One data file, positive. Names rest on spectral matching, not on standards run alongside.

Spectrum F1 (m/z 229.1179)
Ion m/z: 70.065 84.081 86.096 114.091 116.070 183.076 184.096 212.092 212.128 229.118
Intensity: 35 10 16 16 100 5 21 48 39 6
label: [C4H8N+] [C5H10N+] [C5H12N+] [C6H12NO+] [C5H10NO2+] [C8H11N2O3+ loss of C2H6O] [C9H14NO3+ loss of CH3NO] [C10H14NO4+ loss of NH3] - [C10H17N2O4+ precursor]
C10H17N2O4+; most likely C10H16N2O4 as [M+H]+. No structure assigned. (p = 0.98). Observed at 0.5 min.
Possible structures for C10H16N2O4 [M+H]+ (probability): CC(CC(N)=O)C(=O)N1CCCC1C(=O)O: 33%; NC(=O)CCCC(=O)N1CCCC1C(=O)O (in silico): 3%; something else: 64%

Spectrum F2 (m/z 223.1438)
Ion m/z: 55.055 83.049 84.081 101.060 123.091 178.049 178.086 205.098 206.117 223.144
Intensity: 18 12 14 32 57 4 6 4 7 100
label: [C4H7+] [C5H7O+] [C5H10N+] [C5H9O2+] [C7H11N2+] - [C10H12NO2+ loss of C2H7N] - [C12H16NO2+ loss of NH3] [C12H19N2O2+ precursor]
Best ion formula, uncertain: C12H19N2O2+. (p = 0.84). Observed at 0.6 min.

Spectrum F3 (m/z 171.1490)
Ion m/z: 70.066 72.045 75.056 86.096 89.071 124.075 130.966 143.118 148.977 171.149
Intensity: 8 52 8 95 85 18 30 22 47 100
label: [C4H8N+] [C3H6NO+ loss of C6H13N] [C2H7N2O+ loss of C7H12] [C5H12N+ loss of C4H7NO] [C3H9N2O+ loss of C6H10] - - [C7H15N2O+ loss of C2H4] - [C9H19N2O+ precursor]
C9H19N2O+; most likely C9H18N2O as [M+H]+. No structure assigned. (p = 0.94). Observed at 0.6 min.

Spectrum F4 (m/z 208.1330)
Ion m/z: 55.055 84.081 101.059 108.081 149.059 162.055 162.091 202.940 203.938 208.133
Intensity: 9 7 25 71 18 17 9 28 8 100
label: [C4H7+] [C5H10N+] [C5H9O2+] [C7H10N+] [C9H9O2+ loss of C3H9N] - [C10H12NO+ loss of C2H6O] - - [C12H18NO2+ precursor]
The ion is C12H18NO2+. (p = 1.00). Observed at 0.6 min.

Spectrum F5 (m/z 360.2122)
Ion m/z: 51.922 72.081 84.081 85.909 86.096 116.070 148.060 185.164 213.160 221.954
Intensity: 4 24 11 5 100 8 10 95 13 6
label: - [C4H10N+] [C5H10N+] - [C5H12N+] [C5H10NO2+] [C5H10NO4+] [C10H21N2O+] [C11H21N2O2+] -
C16H30N3O6+; most likely C16H29N3O6 as [M+H]+. No structure assigned. Likely class: Polypeptides. (p = 0.96). Observed at 0.6 min.
Possible structures for C16H29N3O6 [M+H]+ (probability): Ile-Val-Glu, CCC(C)C(N)C(=O)NC(C(=O)NC(CCC(=O)O)C(=O)O)C(C)C: 48%; Leu-Val-Glu, CC(C)CC(N)C(=O)NC(C(=O)NC(CCC(=O)O)C(=O)O)C(C)C: 6%; Val-Ile-Glu, CCC(C)C(NC(=O)C(N)C(C)C)C(=O)NC(CCC(=O)O)C(=O)O: 4%; something else: 42%

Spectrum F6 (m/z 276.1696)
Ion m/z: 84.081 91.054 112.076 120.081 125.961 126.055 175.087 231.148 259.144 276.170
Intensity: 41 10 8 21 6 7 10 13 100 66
label: [C5H10N+] [C7H7+] [C6H10NO+] [C8H10N+] - [C6H8NO2+] [C10H11N2O+] [C14H19N2O+ loss of CH3NO] [C15H19N2O2+ loss of NH3] [C15H22N3O2+ precursor]
The ion is C15H22N3O2+. (p = 1.00). Observed at 0.6 min.
Possible structures for C15H21N3O2 [M+H]+ (probability): 3-(4-aminobutyl)-6-benzylpiperazine-2,5-dione, NCCCCC1NC(=O)C(Cc2ccccc2)NC1=O: 41%; something else: 59%

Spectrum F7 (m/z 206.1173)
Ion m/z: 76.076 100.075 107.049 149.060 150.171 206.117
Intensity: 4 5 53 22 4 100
label: [C3H10NO+] [C5H10NO+] [C7H7O+ loss of C5H9NO] [C9H9O2+ loss of C3H7N] - [C12H16NO2+ precursor]
The ion is C12H16NO2+. (p = 0.99). Observed at 0.6 min.

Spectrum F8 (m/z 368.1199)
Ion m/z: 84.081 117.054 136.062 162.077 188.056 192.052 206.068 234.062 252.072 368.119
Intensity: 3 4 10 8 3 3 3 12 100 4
label: - [C5H9O3+] [C5H6N5+] [C7H8N5+] - - - - [C9H10N5O4+] [C14H18N5O7+ precursor]
C14H18N5O7+; most likely C14H17N5O7 as [M+H]+. No structure assigned. (p = 1.00). Observed at 0.7 min.
Possible structures for C14H17N5O7 [M+H]+ (probability): O=C(O)CC(Nc1ncnc2c1ncn2C1CC(O)C(CO)O1)C(=O)O (in silico): 21%; something else: 79%

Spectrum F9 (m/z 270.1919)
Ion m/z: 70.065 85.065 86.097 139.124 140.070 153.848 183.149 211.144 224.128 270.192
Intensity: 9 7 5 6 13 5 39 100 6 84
label: [C4H8N+] [C5H9O+] [C5H12N+] - [C7H10NO2+] - [C10H19N2O+ loss of C2H5N3O] [C11H19N2O2+ loss of CH5N3] - [C12H24N5O2+ precursor]
C12H24N5O2+; most likely C12H23N5O2 as [M+H]+. No structure assigned. (p = 0.91). Observed at 0.7 min.
Possible structures for C12H23N5O2 [M+H]+ (probability): cyclo(L-Leu-Arg), CC(C)CC1NC(=O)C(CCCNC(=N)N)NC1=O: 45%; CCC(C)C1NC(=O)C(CCCNC(=N)N)NC1=O (in silico): 4%; something else: 51%

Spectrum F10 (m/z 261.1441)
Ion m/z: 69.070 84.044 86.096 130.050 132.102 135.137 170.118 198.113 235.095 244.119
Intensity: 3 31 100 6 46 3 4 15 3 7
label: - [C4H6NO+] [C5H12N+] [C5H8NO3+] [C6H14NO2+] - [C9H16NO2+ loss of C2H5NO3] [C10H16NO3+ loss of CH5NO2] - [C11H18NO5+ loss of NH3]
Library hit: gamma-Glutamylleucine; C11H20N2O5; [M+H]+; CC(C)CC(N=C(O)CCC(N)C(=O)O)C(=O)O. Isomers are not excluded. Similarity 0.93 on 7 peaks. Observed at 0.9 min.

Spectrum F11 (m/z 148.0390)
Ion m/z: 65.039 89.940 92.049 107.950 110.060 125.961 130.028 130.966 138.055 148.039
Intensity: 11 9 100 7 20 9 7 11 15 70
label: [C5H5+ loss of C3HNO2] - [C6H6N+ loss of C2O2] - - - - - - [C8H6NO2+ precursor]
The ion is C8H6NO2+. (p = 0.99). Observed at 1.7 min.
Possible structures for C8H7NO3 [M+H-H2O]+ (probability): Formylanthranilic acid, O=CNc1ccccc1C(=O)O: 24%; Isatinic acid, Nc1ccccc1C(=O)C(=O)O: 3%; something else: 73%

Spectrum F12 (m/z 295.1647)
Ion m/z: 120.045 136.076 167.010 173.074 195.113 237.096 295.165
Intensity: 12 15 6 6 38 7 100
label: [C7H6NO+] [C8H10NO+] - - [C10H15N2O2+] - [C15H23N2O4+ precursor]
The ion is C15H23N2O4+. (p = 0.98). Observed at 2.0 min.
Possible structures for C15H22N2O4 [M+H]+ (probability): 2-(6-aminohexanoylamino)-3-(4-hydroxyphenyl)propanoic acid, NCCCCCC(=O)NC(Cc1ccc(O)cc1)C(=O)O: 13%; something else: 87%

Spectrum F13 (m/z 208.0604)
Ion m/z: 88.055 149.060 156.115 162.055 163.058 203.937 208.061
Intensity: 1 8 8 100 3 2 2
label: - [C9H9O2+ loss of CHNO2] - [C9H8NO2+ loss of CH2O2] - - [C10H10NO4+ precursor]
C10H10NO4+; most likely C10H9NO4 as [M+H]+. No structure assigned. (p = 0.91). Observed at 2.0 min.

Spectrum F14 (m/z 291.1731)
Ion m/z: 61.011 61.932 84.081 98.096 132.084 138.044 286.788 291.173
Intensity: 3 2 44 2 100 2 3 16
label: - - [C5H10N+] - [C6H14NS+] - - [C13H27N2O3S+ precursor]
C13H27N2O3S+; most likely C13H26N2O3S as [M+H]+. No structure assigned. (p = 1.00). Observed at 2.2 min.

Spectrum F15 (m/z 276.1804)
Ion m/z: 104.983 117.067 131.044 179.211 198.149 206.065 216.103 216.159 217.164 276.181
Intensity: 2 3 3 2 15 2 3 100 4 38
label: - - - - [C11H20NO2+ loss of C2H6O3] - - [C11H22NO3+ loss of C2H4O2] - [C13H26NO5+ precursor]
C13H26NO5+; most likely C13H25NO5 as [M+H]+. No structure assigned. (p = 0.95). Observed at 2.3 min.

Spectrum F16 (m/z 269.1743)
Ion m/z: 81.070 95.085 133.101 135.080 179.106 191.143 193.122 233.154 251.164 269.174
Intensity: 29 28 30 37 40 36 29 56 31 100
label: [C6H9+] [C7H11+] [C10H13+] [C9H11O+] [C11H15O2+ loss of C4H10O2] [C13H19O+ loss of C2H6O3] [C12H17O2+ loss of C3H8O2] [C15H21O2+ loss of 2 H2O] [C15H23O3+ loss of H2O] [C15H25O4+ precursor]
C15H25O4+; most likely C15H24O4 as [M+H]+. No structure assigned. (p = 0.89). Observed at 2.4 min.
Possible structures for C15H24O4 [M+H]+ (probability): Deoxydihydro-artemisinin, CC1CCC2C(C)C(O)OC3OC4(C)CCC1C32O4: 8%; CC1CCC2C(C)COC3OC4(C)CCC1C32OO4: 3%; something else: 89%

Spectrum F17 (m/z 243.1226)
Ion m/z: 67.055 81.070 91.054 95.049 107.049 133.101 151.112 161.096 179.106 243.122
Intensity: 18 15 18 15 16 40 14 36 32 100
label: [C5H7+] [C6H9+] [C7H7+] [C6H7O+] [C7H7O+] [C10H13+] [C10H15O+ loss of C2H4O4] [C11H13O+ loss of CH6O4] [C11H15O2+ loss of CH2O2 + H2O] [C12H19O5+ precursor]
C12H19O5+ fits the precursor and fragments; [M+H]+ of C12H18O5. Structure not assigned. Observed at 2.4 min.

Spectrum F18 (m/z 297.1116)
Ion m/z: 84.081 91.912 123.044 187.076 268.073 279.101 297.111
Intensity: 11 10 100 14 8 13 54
label: - - [C7H7O2+] [C12H11O2+] - [C18H15O3+ loss of H2O] [C18H17O4+ precursor]
Formula only (level 4): ion C18H17O4+; adduct uncertain. Observed at 2.4 min.

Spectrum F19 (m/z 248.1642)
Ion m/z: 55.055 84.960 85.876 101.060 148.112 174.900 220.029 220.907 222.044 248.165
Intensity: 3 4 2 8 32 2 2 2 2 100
label: [C4H7+] - - [C5H9O2+] [C10H14N+] - - - - [C15H22NO2+ precursor]
The ion is C15H22NO2+. (p = 0.99). Observed at 2.5 min.

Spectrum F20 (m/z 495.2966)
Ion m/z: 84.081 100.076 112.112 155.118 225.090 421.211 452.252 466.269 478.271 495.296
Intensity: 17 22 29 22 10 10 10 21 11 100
label: [C5H10N+] [C5H10NO+] [C7H14N+] [C8H15N2O+] [C15H13O2+] [C25H29N2O4+ loss of C3H10N2] [C26H34N3O4+ loss of C2H5N] [C27H36N3O4+ loss of CH3N] [C28H36N3O4+ loss of NH3] [C28H39N4O4+ precursor]
C28H39N4O4+; most likely C28H38N4O4 as [M+H]+. No structure assigned. (p = 0.99). Observed at 2.5 min.
Possible structures for C28H38N4O4 [M+H]+ (probability): O=C1CC2NCCCNCCCCN(CCCN1)C(=O)CCc1ccc(O)c(c1)Oc1ccc2cc1 (in silico): 18%; something else: 82%

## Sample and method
Species: Mus musculus
MS platform: Q Exactive
Sample metadata: sleep: ad libitum; extract: methanol-water (1:1); method: C18 reverse phase, positive mode, Q Exactive; strain: C57BL/6N; material: stool; time: post stress; treatment: MV; latitude and longitude as deposited: 42.06 N, 87.67 W
Data set: ONR Primary - Stool
MassIVE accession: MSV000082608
